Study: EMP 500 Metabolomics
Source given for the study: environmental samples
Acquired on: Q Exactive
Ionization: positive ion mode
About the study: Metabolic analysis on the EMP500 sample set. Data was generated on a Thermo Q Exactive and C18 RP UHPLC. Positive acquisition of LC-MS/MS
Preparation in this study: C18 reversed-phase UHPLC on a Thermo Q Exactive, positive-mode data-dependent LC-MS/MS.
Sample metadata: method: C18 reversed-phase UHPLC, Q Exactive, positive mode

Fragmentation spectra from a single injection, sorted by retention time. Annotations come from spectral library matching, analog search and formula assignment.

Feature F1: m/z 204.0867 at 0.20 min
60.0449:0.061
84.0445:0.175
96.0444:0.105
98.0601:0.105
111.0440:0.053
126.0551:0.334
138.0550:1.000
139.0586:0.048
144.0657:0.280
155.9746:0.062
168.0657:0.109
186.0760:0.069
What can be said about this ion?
[M+H-H2O]+ of N-acetylglucosamine (C8H15NO6); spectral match. CC(O)=NC1C(O)OC(CO)C(O)C1O Alternative with the same formula: N-Acetyl-D-Mannosamine (CC(=O)NC(C=O)C(O)C(O)C(O)CO). Belongs to Organic oxygen compounds / Organooxygen compounds.
Fragment ions: 60.0449 = C2H6NO+ | 84.0445 = C4H6NO+ | 96.0444 = C5H6NO+ | 98.0601 = C5H8NO+ | 126.0551 = C6H8NO2+ (C2H6O3 lost) | 138.0550 = C7H8NO2+ (CH6O3 lost) | 144.0657 = C6H10NO3+ (C2H4O2 lost) | 168.0657 = C8H10NO3+ (2 H2O lost) | 186.0760 = C8H12NO4+ (H2O lost)

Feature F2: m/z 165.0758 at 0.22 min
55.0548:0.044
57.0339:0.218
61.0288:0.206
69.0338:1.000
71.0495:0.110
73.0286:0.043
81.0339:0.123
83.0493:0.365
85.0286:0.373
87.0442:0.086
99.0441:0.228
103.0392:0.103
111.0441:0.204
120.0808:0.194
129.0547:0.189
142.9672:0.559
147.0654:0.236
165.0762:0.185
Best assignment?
Tentative: Mannitol (C6H14O6, [M+H-H2O]+), OCC(O)C(O)C(O)C(O)CO, or a close isomer. Compound class: Organooxygen compounds.
Fragment ions: 57.0339 = C3H5O+ | 61.0288 = C2H5O2+ | 69.0338 = C4H5O+ (C2H8O4 lost) | 71.0495 = C4H7O+ (C2H6O4 lost) | 73.0286 = C3H5O2+ (C3H8O3 lost) | 81.0339 = C5H5O+ (CH8O4 lost) | 83.0493 = C5H7O+ (CH6O4 lost) | 85.0286 = C4H5O2+ (C2H8O3 lost) | 87.0442 = C4H7O2+ (C2H6O3 lost) | 99.0441 = C5H7O2+ (CH6O3 lost) | 103.0392 = C4H7O3+ (C2H6O2 lost) | 111.0441 = C6H7O2+ (3 H2O lost) | 129.0547 = C6H9O3+ (2 H2O lost) | 147.0654 = C6H11O4+ (H2O lost) | 165.0762 = C6H13O5+ precursor

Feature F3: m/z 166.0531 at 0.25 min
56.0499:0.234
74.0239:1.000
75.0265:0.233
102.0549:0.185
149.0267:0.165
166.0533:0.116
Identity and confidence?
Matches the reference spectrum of Methionine sulfoxide. Formula C5H11NO3S, ion [M+H]+, structure CS(=O)CCC(N)C(=O)O. Compound class: Carboxylic acids and derivatives.
Fragment ions: 56.0499 = C3H6N+ | 74.0239 = C2H4NO2+ (C3H8OS lost) | 102.0549 = C4H8NO2+ from *CCC(N)C(=O)O | 149.0267 = C5H9O3S+ (NH3 lost) | 166.0533 = C5H12NO3S+ precursor

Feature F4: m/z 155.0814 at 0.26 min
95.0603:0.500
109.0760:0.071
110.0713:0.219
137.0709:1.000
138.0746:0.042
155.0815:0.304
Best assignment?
C7H11N2O2+; most likely C7H10N2O2 as [M+H]+. No structure assigned. (p = 0.99).
Structure candidates for C7H10N2O2 [M+H]+, most likely first: 3-(1-methylimidazol-4-yl)propanoic acid, Cn1cnc(CCC(=O)O)c1 0.13 | not listed 0.87
Fragment ions: 95.0603 = C5H7N2+ (C2H4O2 lost) | 109.0760 = C6H9N2+ (CH2O2 lost) | 137.0709 = C7H9N2O+ (H2O lost) | 155.0815 = C7H11N2O2+ precursor

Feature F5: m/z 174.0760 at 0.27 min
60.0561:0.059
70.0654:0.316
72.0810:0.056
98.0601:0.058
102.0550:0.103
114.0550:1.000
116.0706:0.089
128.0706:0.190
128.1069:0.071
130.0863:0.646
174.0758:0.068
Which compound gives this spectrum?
C7H12NO4+; most likely C7H11NO4 as [M+H]+. No structure assigned. Likely class: Carboxylic acids and derivatives. (p = 0.84).
Fragment ions: 70.0654 = C4H8N+ | 72.0810 = C4H10N+ | 98.0601 = C5H8NO+ (C2H4O3 lost) | 102.0550 = C4H8NO2+ (C3H4O2 lost) | 114.0550 = C5H8NO2+ (C2H4O2 lost) | 116.0706 = C5H10NO2+ (C2H2O2 lost) | 128.0706 = C6H10NO2+ (CH2O2 lost) | 130.0863 = C6H12NO2+ (CO2 lost) | 174.0758 = C7H12NO4+ precursor

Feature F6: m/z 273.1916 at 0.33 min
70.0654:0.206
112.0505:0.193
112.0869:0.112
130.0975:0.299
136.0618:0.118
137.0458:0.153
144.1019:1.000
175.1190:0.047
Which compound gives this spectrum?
Ion formula C12H25N4O3+; adduct and structure open. Likely class: Carboxylic acids and derivatives. (p = 0.99).
Fragment ions: 70.0654 = C4H8N+ | 112.0505 = C4H6N3O+ | 112.0869 = C5H10N3+ | 130.0975 = C5H12N3O+ | 137.0458 = C5H5N4O+ | 144.1019 = C7H14NO2+ | 175.1190 = C6H15N4O2+ (C6H10O lost)

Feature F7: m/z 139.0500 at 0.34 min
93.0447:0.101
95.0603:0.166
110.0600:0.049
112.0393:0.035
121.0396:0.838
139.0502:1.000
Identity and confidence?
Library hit: Urocanic acid; C6H6N2O2; [M+H]+; O=C(O)C=Cc1c[nH]cn1. Compound class: Organoheterocyclic compounds / Azoles.
Fragment ions: 93.0447 = C5H5N2+ (CH2O2 lost) | 95.0603 = C5H7N2+ (CO2 lost) | 121.0396 = C6H5N2O+ (H2O lost) | 139.0502 = C6H7N2O2+ precursor

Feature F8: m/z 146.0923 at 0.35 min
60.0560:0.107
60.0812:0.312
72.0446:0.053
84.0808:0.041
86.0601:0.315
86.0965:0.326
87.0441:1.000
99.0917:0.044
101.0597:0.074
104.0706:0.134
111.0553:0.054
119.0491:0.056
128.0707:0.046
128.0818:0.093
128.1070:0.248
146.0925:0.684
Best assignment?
C5H12N3O2+; most likely C5H11N3O2 as [M+H]+. No structure assigned. (p = 0.90).
Structure candidates for C5H11N3O2 [M+H]+, most likely first: 4-guanidinobutanoic acid, NC(N)=NCCCC(=O)O 0.33 | 4-(hydrazinylmethylideneamino)butanoic acid, NN=CNCCCC(=O)O 0.06 | not listed 0.61
Fragment ions: 60.0812 = C3H10N+ (C2H2N2O2 lost) | 72.0446 = C3H6NO+ (C2H6N2O lost) | 86.0601 = C4H8NO+ (CH4N2O lost) | 87.0441 = C4H7O2+ (CH5N3 lost) | 104.0706 = C4H10NO2+ (CH2N2 lost) | 111.0553 = C5H7N2O+ (H2O + NH3 lost) | 128.0818 = C5H10N3O+ (H2O lost) | 146.0925 = C5H12N3O2+ precursor

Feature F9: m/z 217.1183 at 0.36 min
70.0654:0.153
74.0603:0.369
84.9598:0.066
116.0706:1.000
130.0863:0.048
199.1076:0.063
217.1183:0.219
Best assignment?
[M+H]+ of H-thr-pro-oh (C9H16N2O4); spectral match. CC(O)C(N)C(=O)N1CCCC1C(=O)O. Belongs to Organic acids and derivatives > Carboxylic acids and derivatives.
Fragment ions: 70.0654 = C4H8N+ pyrrolinium (proline/pyrrolidine immonium) | 74.0603 = C3H8NO+ | 116.0706 = C5H10NO2+ from *N1CCCC1C(=O)O | 130.0863 = C6H12NO2+ (C3H5NO2 lost) | 199.1076 = C9H15N2O3+ (H2O lost) | 217.1183 = C9H17N2O4+ precursor

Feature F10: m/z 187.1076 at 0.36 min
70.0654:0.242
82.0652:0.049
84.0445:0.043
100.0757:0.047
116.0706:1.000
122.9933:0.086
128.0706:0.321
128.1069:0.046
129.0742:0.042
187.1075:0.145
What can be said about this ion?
C8H15N2O3+; most likely C8H14N2O3 as [M+H]+. No structure assigned. Likely class: Carboxylic acids and derivatives. (p = 0.94).
Structure candidates for C8H14N2O3 [M+H]+, most likely first: Alanyl-proline, CC(N)C(=O)N1CCCC1C(=O)O 0.47 | 1-[2-(methylamino)acetyl]pyrrolidine-2-carboxylic acid, CNCC(=O)N1CCCC1C(=O)O 0.04 | not listed 0.49
Fragment ions: 70.0654 = C4H8N+ | 82.0652 = C5H8N+ | 84.0445 = C4H6NO+ | 100.0757 = C5H10NO+ (C3H5NO2 lost) | 116.0706 = C5H10NO2+ (C3H5NO lost) | 128.0706 = C6H10NO2+ (C2H5NO lost) | 128.1069 = C7H14NO+ (CHNO2 lost) | 187.1075 = C8H15N2O3+ precursor

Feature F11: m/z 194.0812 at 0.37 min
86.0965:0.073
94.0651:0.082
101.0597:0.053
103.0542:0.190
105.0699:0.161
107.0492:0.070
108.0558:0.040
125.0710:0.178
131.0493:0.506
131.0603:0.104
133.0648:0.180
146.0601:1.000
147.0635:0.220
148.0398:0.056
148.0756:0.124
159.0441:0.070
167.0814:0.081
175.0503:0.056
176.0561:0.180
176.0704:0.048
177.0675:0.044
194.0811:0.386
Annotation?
C10H12NO3+; most likely C10H11NO3 as [M+H]+. No structure assigned. (p = 0.75).
Fragment ions: 94.0651 = C6H8N+ | 101.0597 = C5H9O2+ (C5H3NO lost) | 103.0542 = C8H7+ (C2H5NO3 lost) | 105.0699 = C8H9+ (C2H3NO3 lost) | 107.0492 = C7H7O+ (C3H5NO2 lost) | 131.0493 = C9H7O+ (CH5NO2 lost) | 133.0648 = C9H9O+ (CH3NO2 lost) | 146.0601 = C9H8NO+ (CH4O2 lost) | 148.0398 = C8H6NO2+ (C2H6O lost) | 148.0756 = C9H10NO+ (CH2O2 lost) | 159.0441 = C10H7O2+ (H2O + NH3 lost) | 176.0704 = C10H10NO2+ (H2O lost) | 194.0811 = C10H12NO3+ precursor

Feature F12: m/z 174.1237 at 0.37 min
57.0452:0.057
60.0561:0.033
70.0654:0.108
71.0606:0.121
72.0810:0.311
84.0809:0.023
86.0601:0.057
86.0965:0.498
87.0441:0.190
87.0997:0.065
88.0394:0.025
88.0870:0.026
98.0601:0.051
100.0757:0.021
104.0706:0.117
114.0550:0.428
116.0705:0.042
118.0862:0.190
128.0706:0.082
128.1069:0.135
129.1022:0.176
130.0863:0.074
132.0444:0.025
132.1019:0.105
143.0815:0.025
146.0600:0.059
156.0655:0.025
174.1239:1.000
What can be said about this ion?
C7H16N3O2+; most likely C7H15N3O2 as [M+H]+. No structure assigned. Likely class: Carboxylic acids and derivatives. (p = 0.78).
Structure candidates for C7H15N3O2 [M+H]+, most likely first: CN=C(N)NC(C(=O)O)C(C)C (in silico) 0.05 | CN=C(NC)NCCCC(=O)O (in silico) 0.04 | NIO, CC(=N)NCCCC(N)C(=O)O 0.04 | not listed 0.87
Fragment ions: 57.0452 = C2H5N2+ | 70.0654 = C4H8N+ | 71.0606 = C3H7N2+ | 72.0810 = C4H10N+ | 84.0809 = C5H10N+ (C2H6N2O2 lost) | 86.0601 = C4H8NO+ (C3H8N2O lost) | 86.0965 = C5H12N+ (C2H4N2O2 lost) | 87.0441 = C4H7O2+ (C3H9N3 lost) | 88.0394 = C3H6NO2+ (C4H10N2 lost) | 88.0870 = C3H10N3+ (C4H6O2 lost) | 98.0601 = C5H8NO+ (C2H8N2O lost) | 100.0757 = C5H10NO+ (C2H6N2O lost) | 104.0706 = C4H10NO2+ (C3H6N2 lost) | 114.0550 = C5H8NO2+ (C2H8N2 lost) | 116.0705 = C5H10NO2+ (C2H6N2 lost) | 118.0862 = C5H12NO2+ (C2H4N2 lost) | 128.0706 = C6H10NO2+ (CH6N2 lost) | 129.1022 = C6H13N2O+ (CH3NO lost) | 130.0863 = C6H12NO2+ (CH4N2 lost) | 132.1019 = C6H14NO2+ (CH2N2 lost) | 143.0815 = C6H11N2O2+ (CH5N lost) | 174.1239 = C7H16N3O2+ precursor

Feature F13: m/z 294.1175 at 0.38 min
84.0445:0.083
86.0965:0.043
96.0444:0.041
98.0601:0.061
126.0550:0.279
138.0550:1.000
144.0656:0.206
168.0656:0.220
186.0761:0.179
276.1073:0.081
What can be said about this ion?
N-Acetylmuramic Acid, C11H19NO8, [M+H]+, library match (level 2). SMILES CC(=O)NC1C(O)OC(CO)C(O)C1OC(C)C(=O)O. Belongs to Organic oxygen compounds > Organooxygen compounds.
Fragment ions: 84.0445 = C4H6NO+ | 96.0444 = C5H6NO+ | 98.0601 = C5H8NO+ | 126.0550 = C6H8NO2+ | 138.0550 = C7H8NO2+ | 144.0656 = C6H10NO3+ | 168.0656 = C8H10NO3+ | 186.0761 = C8H12NO4+ | 276.1073 = C11H18NO7+ (H2O lost)

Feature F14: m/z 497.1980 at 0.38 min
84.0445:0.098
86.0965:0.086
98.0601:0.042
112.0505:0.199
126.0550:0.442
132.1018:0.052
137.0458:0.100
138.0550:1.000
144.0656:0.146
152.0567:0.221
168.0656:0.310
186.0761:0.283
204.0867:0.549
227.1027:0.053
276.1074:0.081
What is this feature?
Neutral formula C19H32N2O13 ([M+H]+); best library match (NAG)(NAM)-None, SMILES C(=O)(O)C(C)OC1C(NC(C)=O)C(O)OC(CO)C1OC1OC(CO)C(O)C(O)C1NC(C)=O. (Organic oxygen compounds / Organooxygen compounds).
Fragment ions: 84.0445 = C4H6NO+ | 98.0601 = C5H8NO+ | 126.0550 = C6H8NO2+ | 138.0550 = C7H8NO2+ | 144.0656 = C6H10NO3+ | 168.0656 = C8H10NO3+ | 186.0761 = C8H12NO4+ | 204.0867 = C8H14NO5+ HexNAc oxonium | 276.1074 = C11H18NO7+ from *C1C(CO)OC(O)C(NC(C)=O)C1OC(C)C(=O)O

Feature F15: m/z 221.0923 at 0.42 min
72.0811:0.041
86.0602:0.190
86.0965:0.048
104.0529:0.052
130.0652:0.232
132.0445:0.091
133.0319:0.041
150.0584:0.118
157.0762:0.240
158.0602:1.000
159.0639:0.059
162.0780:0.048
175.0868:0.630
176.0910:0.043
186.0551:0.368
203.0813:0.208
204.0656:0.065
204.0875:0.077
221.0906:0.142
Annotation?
C11H13N2O3+; most likely C11H12N2O3 as [M+H]+. No structure assigned. (p = 0.93).
Structure candidates for C11H12N2O3 [M+H]+, most likely first: Oxindolylalanine, NC(CC1C(=O)Nc2ccccc21)C(=O)O 0.38 | 2-amino-3-(3-hydroxyindol-3-yl)propanoic acid, NC(CC1(O)C=Nc2ccccc21)C(=O)O 0.06 | O=CC1CC2(O)c3ccccc3NC2(O)N1 0.04 | not listed 0.52
Fragment ions: 86.0602 = C4H8NO+ | 130.0652 = C9H8N+ (C2H5NO3 lost) | 132.0445 = C8H6NO+ (C3H7NO2 lost) | 157.0762 = C10H9N2+ (CH2O2 + H2O lost) | 158.0602 = C10H8NO+ (CH5NO2 lost) | 175.0868 = C10H11N2O+ (CH2O2 lost) | 186.0551 = C11H8NO2+ (H2O + NH3 lost) | 203.0813 = C11H11N2O2+ (H2O lost) | 204.0656 = C11H10NO3+ (NH3 lost) | 221.0906 = C11H13N2O3+ precursor

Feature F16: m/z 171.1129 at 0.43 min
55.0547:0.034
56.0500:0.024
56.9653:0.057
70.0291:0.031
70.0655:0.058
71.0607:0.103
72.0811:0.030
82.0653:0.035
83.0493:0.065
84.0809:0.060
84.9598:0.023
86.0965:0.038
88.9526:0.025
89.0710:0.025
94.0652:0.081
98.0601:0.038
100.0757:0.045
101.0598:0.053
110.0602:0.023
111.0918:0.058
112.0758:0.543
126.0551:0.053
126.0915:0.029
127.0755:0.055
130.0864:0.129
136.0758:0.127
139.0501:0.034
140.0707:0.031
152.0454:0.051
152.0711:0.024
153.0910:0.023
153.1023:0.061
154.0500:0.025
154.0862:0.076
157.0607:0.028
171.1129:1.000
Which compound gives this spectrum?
Ion formula C8H15N2O2+; adduct and structure open. (p = 0.98).
Fragment ions: 55.0547 = C4H7+ | 56.0500 = C3H6N+ | 70.0291 = C3H4NO+ | 70.0655 = C4H8N+ | 71.0607 = C3H7N2+ | 72.0811 = C4H10N+ (C4H5NO2 lost) | 82.0653 = C5H8N+ (C3H7NO2 lost) | 83.0493 = C5H7O+ (C3H8N2O lost) | 84.0809 = C5H10N+ (C3H5NO2 lost) | 86.0965 = C5H12N+ (C3H3NO2 lost) | 89.0710 = C3H9N2O+ (C5H6O lost) | 94.0652 = C6H8N+ (C2H7NO2 lost) | 98.0601 = C5H8NO+ (C3H7NO lost) | 100.0757 = C5H10NO+ (C3H5NO lost) | 101.0598 = C5H9O2+ (C3H6N2 lost) | 110.0602 = C6H8NO+ (C2H7NO lost) | 111.0918 = C6H11N2+ (C2H4O2 lost) | 112.0758 = C6H10NO+ (C2H5NO lost) | 126.0551 = C6H8NO2+ (C2H7N lost) | 126.0915 = C7H12NO+ (CH3NO lost) | 127.0755 = C7H11O2+ (CH4N2 lost) | 130.0864 = C6H12NO2+ (C2H3N lost) | 136.0758 = C8H10NO+ (H2O + NH3 lost) | 140.0707 = C7H10NO2+ (CH5N lost) | 153.1023 = C8H13N2O+ (H2O lost) | 154.0862 = C8H12NO2+ (NH3 lost) | 171.1129 = C8H15N2O2+ precursor

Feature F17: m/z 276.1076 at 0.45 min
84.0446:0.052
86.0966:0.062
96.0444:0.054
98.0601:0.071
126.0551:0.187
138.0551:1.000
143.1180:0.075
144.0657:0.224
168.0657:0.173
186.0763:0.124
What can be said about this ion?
Ion formula C11H18NO7+; adduct and structure open. Likely class: Organooxygen compounds. (p = 1.00).
Fragment ions: 84.0446 = C4H6NO+ | 86.0966 = C5H12N+ | 96.0444 = C5H6NO+ | 98.0601 = C5H8NO+ | 126.0551 = C6H8NO2+ | 138.0551 = C7H8NO2+ | 144.0657 = C6H10NO3+ | 168.0657 = C8H10NO3+ | 186.0763 = C8H12NO4+ (C3H6O3 lost)

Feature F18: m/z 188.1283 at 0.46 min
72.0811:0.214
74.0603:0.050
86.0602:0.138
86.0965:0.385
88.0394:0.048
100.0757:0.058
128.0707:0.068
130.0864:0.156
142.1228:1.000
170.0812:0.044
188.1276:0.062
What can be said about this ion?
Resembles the [M+H]+ spectrum of a known compound (CCC=CC(=O)NC(C(=O)O)C(C)C, m/z 200.1281); the precursor differs by -C. That gives C9H17NO3 ([M+H]+). Treat the relationship as a lead only.
Fragment ions: 72.0811 = C4H10N+ | 86.0602 = C4H8NO+ | 86.0965 = C5H12N+ | 100.0757 = C5H10NO+ (C4H8O2 lost) | 128.0707 = C6H10NO2+ (C3H8O lost) | 142.1228 = C8H16NO+ (CH2O2 lost) | 188.1276 = C9H18NO3+ precursor
